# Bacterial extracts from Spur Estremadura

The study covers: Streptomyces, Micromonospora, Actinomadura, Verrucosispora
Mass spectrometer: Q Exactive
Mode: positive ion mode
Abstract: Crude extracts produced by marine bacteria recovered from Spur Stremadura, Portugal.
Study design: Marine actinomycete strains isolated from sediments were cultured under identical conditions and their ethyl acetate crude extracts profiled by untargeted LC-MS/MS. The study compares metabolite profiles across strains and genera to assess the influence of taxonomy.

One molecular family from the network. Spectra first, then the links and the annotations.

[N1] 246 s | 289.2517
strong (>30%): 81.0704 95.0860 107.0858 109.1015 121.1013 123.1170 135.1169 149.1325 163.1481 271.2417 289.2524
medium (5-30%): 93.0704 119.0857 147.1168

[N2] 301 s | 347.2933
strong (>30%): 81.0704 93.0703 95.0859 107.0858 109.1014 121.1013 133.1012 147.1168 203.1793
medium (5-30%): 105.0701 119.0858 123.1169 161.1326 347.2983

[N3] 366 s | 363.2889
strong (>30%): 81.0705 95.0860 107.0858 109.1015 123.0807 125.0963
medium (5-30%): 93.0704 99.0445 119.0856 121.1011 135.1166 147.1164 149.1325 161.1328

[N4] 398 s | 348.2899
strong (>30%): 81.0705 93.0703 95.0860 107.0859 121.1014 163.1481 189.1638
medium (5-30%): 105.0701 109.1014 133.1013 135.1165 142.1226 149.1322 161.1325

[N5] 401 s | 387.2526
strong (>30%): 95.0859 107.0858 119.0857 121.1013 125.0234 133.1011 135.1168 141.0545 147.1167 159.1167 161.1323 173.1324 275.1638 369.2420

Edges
N2 - N1: 58.0416 (+C3H6O)
N4 - N1: 59.0382 (+C2H5NO)
N3 - N1: 74.0372 (+C3H6O2)
N5 - N1: 98.0009 (+C4H2O3)

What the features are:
N1: [M+H-H2O]+ of C20H34O2; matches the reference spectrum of CC(=CCCC(C)C1CCC(C)C12CC=C(C)C(O)C2)CO.
N2: Composition C23H39O2+; not identified further.
N4: Composition C22H38NO2+; not identified further.
N3: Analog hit: FA 20:3 | [M+H]+ | delta +56.0262 | +C3H4O. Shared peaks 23, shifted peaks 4. That gives C23H38O3 ([M+H]+). The link is tentative.
N5: Composition C24H35O4+; not identified further.
